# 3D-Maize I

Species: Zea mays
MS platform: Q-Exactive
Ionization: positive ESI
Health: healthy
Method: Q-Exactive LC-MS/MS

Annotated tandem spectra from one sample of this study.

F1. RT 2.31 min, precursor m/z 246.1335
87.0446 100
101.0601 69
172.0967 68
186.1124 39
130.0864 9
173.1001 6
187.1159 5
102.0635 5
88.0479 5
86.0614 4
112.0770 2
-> Ion C11H20NO5+, likely [M+H]+ of C11H19NO5; structure open. Confidence 0.91.
Peaks:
  87.0446: C4H7O2+ (loss of C7H13NO3)
  101.0601: C5H9O2+ (loss of C6H11NO3)
  130.0864: C6H12NO2+ (loss of C5H8O3)
  172.0967: C8H14NO3+ (loss of C3H6O2)
  186.1124: C9H16NO3+ (loss of C2H4O2)
Structure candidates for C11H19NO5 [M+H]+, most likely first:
  CCC(=O)OCCN(CCOC(C)=O)C(C)=O (in silico) 0.14
  CCC(=O)N(CCOC(C)=O)CCOC(C)=O (in silico) 0.05
  not listed 0.81

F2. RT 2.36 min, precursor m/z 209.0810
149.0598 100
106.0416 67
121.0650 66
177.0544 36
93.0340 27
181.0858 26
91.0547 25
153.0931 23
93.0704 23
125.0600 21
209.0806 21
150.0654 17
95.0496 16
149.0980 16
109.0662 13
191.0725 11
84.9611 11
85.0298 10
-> Ion formula C11H13O4+; adduct and structure open. Confidence 1.00.
Peaks:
  91.0547: C7H7+ (loss of C4H6O4)
  93.0340: C6H5O+ (loss of C5H8O3)
  93.0704: C7H9+ (loss of C4H4O4)
  95.0496: C6H7O+ (loss of C5H6O3)
  106.0416: C7H6O+•
  121.0650: C8H9O+ (loss of C3H4O3)
  125.0600: C7H9O2+ (loss of C4H4O2)
  149.0598: C9H9O2+ (loss of C2H4O2)
  177.0544: C10H9O3+ (loss of CH4O)
  181.0858: C10H13O3+ (loss of CO)
  209.0806: C11H13O4+ (precursor)

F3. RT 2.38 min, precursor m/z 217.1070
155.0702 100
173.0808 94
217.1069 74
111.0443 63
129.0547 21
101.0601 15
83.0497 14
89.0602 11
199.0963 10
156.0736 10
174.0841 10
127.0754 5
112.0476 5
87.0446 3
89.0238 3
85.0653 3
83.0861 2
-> Ion formula C10H17O5+; adduct and structure open. Confidence 0.99.
Peaks:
  83.0497: C5H7O+ (loss of C5H10O4)
  89.0602: C4H9O2+ (loss of C6H8O3)
  101.0601: C5H9O2+ (loss of C5H8O3)
  111.0443: C6H7O2+ (loss of C4H10O3)
  127.0754: C7H11O2+ (loss of C3H6O3)
  129.0547: C6H9O3+ (loss of C4H8O2)
  155.0702: C8H11O3+ (loss of C2H6O2)
  173.0808: C8H13O4+ (loss of C2H4O)
  199.0963: C10H15O4+ (loss of H2O)
  217.1069: C10H17O5+ (precursor)

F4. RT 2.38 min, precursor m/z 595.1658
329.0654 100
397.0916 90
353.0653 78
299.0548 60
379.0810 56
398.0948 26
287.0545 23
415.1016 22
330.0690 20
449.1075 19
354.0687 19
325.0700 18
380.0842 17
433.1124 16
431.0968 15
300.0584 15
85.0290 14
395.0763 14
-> Ion formula C27H31O15+; adduct and structure open. Class: Flavonoids. Confidence 1.00.
Peaks:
  85.0290: C4H5O2+
  299.0548: C16H11O6+
  329.0654: C17H13O7+
  353.0653: C19H13O7+
  397.0916: C21H17O8+ (loss of C6H14O7)
  431.0968: C21H19O10+ (loss of C6H12O5)
  449.1075: C21H21O11+ (loss of C6H10O4)

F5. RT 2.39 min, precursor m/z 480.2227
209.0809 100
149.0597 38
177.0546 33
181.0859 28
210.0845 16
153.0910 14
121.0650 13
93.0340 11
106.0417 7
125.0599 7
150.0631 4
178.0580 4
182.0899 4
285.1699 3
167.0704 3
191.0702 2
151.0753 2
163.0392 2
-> Ion C24H34NO9+, likely [M+NH4]+ of C24H30O9; structure open. Confidence 0.96.
Peaks:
  93.0340: C6H5O+
  121.0650: C8H9O+
  125.0599: C7H9O2+
  149.0597: C9H9O2+
  153.0910: C9H13O2+
  177.0546: C10H9O3+
  181.0859: C10H13O3+
  209.0809: C11H13O4+

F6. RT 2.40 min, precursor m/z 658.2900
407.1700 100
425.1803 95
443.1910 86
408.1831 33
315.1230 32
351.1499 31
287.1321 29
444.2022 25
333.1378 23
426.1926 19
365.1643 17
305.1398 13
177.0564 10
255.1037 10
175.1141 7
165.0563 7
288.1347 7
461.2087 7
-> Unknown.

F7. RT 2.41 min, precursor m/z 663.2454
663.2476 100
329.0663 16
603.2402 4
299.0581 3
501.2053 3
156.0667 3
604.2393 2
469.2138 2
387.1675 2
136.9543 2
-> No annotation.

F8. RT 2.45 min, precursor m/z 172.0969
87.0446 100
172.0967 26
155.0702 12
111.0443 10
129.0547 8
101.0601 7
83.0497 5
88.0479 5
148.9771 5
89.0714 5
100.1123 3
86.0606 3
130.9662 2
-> Ion formula C8H14NO3+; adduct and structure open. Confidence 0.99.
Peaks:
  83.0497: C5H7O+ (loss of C3H7NO2)
  87.0446: C4H7O2+ (loss of C4H7NO)
  101.0601: C5H9O2+ (loss of C3H5NO)
  111.0443: C6H7O2+ (loss of C2H7NO)
  129.0547: C6H9O3+ (loss of C2H5N)
  155.0702: C8H11O3+ (loss of NH3)
  172.0967: C8H14NO3+ (precursor)

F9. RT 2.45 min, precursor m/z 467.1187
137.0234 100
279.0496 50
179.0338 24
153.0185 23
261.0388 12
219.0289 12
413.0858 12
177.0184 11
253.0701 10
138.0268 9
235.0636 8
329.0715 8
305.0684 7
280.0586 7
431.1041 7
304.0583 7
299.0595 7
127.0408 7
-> Ion C21H23O12+, likely [M+H]+ of C21H22O12; structure open. Confidence 0.98.
Peaks:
  137.0234: C7H5O3+
  153.0185: C7H5O4+
  177.0184: C9H5O4+
  179.0338: C9H7O4+
  219.0289: C11H7O5+
  329.0715: C10H17O12+ (loss of C11H6)

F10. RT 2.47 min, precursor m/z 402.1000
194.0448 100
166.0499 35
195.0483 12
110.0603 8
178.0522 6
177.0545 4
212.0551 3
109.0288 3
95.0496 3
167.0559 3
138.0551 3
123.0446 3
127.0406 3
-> No annotation.

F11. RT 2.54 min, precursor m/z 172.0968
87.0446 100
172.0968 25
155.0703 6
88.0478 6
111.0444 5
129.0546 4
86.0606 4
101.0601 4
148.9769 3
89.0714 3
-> Ion formula C8H14NO3+; adduct and structure open. Confidence 0.99.
Peaks:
  87.0446: C4H7O2+ (loss of C4H7NO)
  111.0444: C6H7O2+ (loss of C2H7NO)
  155.0703: C8H11O3+ (loss of NH3)
  172.0968: C8H14NO3+ (precursor)

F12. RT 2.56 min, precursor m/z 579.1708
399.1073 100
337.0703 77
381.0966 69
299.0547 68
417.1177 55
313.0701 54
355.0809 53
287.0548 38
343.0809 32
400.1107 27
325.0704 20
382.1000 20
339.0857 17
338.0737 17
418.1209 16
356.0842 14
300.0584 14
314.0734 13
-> Ion C27H31O14+, likely [M+H]+ of C27H30O14; structure open. Class: Flavonoids. Confidence 1.00.
Peaks:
  287.0548: C15H11O6+
  299.0547: C16H11O6+
  325.0704: C18H13O6+
  337.0703: C19H13O6+
  343.0809: C18H15O7+
  355.0809: C19H15O7+
  381.0966: C21H17O7+ (loss of C6H14O7)
  399.1073: C21H19O8+ (loss of C6H12O6)
  417.1177: C21H21O9+ (loss of C6H10O5)

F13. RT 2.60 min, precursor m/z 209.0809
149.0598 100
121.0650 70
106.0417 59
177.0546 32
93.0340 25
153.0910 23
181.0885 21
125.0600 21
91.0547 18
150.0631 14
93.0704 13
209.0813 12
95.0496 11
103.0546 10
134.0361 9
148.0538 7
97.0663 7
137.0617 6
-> Ion formula C11H13O4+; adduct and structure open. Confidence 1.00.
Peaks:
  91.0547: C7H7+ (loss of C4H6O4)
  93.0340: C6H5O+ (loss of C5H8O3)
  93.0704: C7H9+ (loss of C4H4O4)
  95.0496: C6H7O+ (loss of C5H6O3)
  103.0546: C8H7+ (loss of C3H6O4)
  106.0417: C7H6O+•
  121.0650: C8H9O+ (loss of C3H4O3)
  125.0600: C7H9O2+ (loss of C4H4O2)
  149.0598: C9H9O2+ (loss of C2H4O2)
  153.0910: C9H13O2+ (loss of C2O2)
  177.0546: C10H9O3+ (loss of CH4O)
  209.0813: C11H13O4+ (precursor)

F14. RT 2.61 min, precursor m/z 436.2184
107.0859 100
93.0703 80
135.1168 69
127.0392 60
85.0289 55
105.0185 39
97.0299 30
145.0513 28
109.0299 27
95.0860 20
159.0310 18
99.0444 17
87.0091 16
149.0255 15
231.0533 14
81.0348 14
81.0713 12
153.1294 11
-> Ion C19H34NO10+, likely [M+NH4]+ of C19H30O10; structure open. Confidence 0.99.
Peaks:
  85.0289: C4H5O2+
  93.0703: C7H9+
  95.0860: C7H11+
  99.0444: C5H7O2+
  105.0185: C3H5O4+
  107.0859: C8H11+
  127.0392: C6H7O3+
  135.1168: C10H15+
  159.0310: C9H5NO2+•
  231.0533: C12H9NO4+•
Structure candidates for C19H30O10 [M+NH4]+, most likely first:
  CC(C)C1=CC(OC2OC(COC(=O)CC(=O)O)C(O)C(O)C2O)C(C)(O)CC1 0.11
  CC(C)C1=C(OC2OC(COC(=O)CC(=O)O)C(O)C(O)C2O)CC(C)(O)CC1 0.04
  not listed 0.85

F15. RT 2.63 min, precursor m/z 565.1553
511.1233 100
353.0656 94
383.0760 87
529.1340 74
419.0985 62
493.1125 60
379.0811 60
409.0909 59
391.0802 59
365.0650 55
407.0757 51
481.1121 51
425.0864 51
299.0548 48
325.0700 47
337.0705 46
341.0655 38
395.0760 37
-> Ion C26H29O14+, likely [M+H]+ of C26H28O14; structure open. Class: Flavonoids. Confidence 1.00.
Peaks:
  299.0548: C16H11O6+
  337.0705: C19H13O6+
  341.0655: C18H13O7+
  353.0656: C19H13O7+
  383.0760: C20H15O8+ (loss of C6H14O6)
  419.0985: C20H19O10+ (loss of C6H10O4)
  493.1125: C26H21O10+ (loss of H8O4)
  511.1233: C26H23O11+ (loss of 3 H2O)
  529.1340: C26H25O12+ (loss of 2 H2O)

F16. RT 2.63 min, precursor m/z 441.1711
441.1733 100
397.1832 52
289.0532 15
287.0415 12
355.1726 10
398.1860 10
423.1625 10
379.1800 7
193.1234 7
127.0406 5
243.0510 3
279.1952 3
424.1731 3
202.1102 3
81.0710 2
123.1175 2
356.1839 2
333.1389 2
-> Ion C19H30NaO10+, likely [M+Na]+ of C19H30O10; structure open. Confidence 0.94.
Peaks:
  81.0710: C6H9+
  123.1175: C9H15+
  193.1234: C12H17O2+
  243.0510: C10H11O7+ (loss of C9H19NaO3)
  279.1952: C17H27O3+ (loss of C2H3NaO7)
  287.0415: C11H11O9+ (loss of C8H19NaO)
  289.0532: C9H14NaO9+ (loss of C10H16O)
  355.1726: C16H28NaO7+ (loss of C3H2O3)
  397.1832: C18H30NaO8+ (loss of CO2)
  423.1625: C19H28NaO9+ (loss of H2O)
  441.1733: C19H30NaO10+ (precursor)
Structure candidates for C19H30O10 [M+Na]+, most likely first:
  CC(C)C1=CC(OC2OC(COC(=O)CC(=O)O)C(O)C(O)C2O)C(C)(O)CC1 0.17
  C=CC(C)(O)CCC=C(C)COC1OC(COC(=O)CC(=O)O)C(O)C(O)C1O (in silico) 0.05
  not listed 0.78

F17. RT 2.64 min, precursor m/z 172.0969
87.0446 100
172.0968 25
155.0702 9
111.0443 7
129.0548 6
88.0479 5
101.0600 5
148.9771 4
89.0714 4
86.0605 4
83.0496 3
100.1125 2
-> Ion formula C8H14NO3+; adduct and structure open. Confidence 0.99.
Peaks:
  87.0446: C4H7O2+ (loss of C4H7NO)
  101.0600: C5H9O2+ (loss of C3H5NO)
  111.0443: C6H7O2+ (loss of C2H7NO)
  129.0548: C6H9O3+ (loss of C2H5N)
  155.0702: C8H11O3+ (loss of NH3)
  172.0968: C8H14NO3+ (precursor)

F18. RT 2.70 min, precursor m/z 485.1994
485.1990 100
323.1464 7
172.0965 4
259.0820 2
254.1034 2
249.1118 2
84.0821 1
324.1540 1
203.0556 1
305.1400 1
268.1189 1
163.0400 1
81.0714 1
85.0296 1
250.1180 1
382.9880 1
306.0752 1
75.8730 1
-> Not annotated.

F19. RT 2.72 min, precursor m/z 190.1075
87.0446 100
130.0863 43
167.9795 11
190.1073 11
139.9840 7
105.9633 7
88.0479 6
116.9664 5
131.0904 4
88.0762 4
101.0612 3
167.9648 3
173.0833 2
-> Ion formula C8H16NO4+; adduct and structure open. Class: Carboxylic acids and derivatives. Confidence 1.00.
Peaks:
  87.0446: C4H7O2+ (loss of C4H9NO2)
  130.0863: C6H12NO2+ (loss of C2H4O2)
  190.1073: C8H16NO4+ (precursor)

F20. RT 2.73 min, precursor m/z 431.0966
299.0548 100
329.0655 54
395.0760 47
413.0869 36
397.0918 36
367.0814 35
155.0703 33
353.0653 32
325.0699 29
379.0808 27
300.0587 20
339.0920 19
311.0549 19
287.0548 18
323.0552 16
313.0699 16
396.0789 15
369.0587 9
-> Ion formula C21H19O10+; adduct and structure open. Class: Flavonoids. Confidence 0.99.
Peaks:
  155.0703: C8H11O3+
  287.0548: C15H11O6+ (loss of C6H8O4)
  299.0548: C16H11O6+ (loss of C5H8O4)
  311.0549: C17H11O6+ (loss of C4H8O4)
  323.0552: C18H11O6+ (loss of C3H8O4)
  329.0655: C17H13O7+ (loss of C4H6O3)
  353.0653: C19H13O7+ (loss of C2H6O3)
  367.0814: C20H15O7+ (loss of CH2O2 + H2O)
  395.0760: C21H15O8+ (loss of 2 H2O)
  413.0869: C21H17O9+ (loss of H2O)
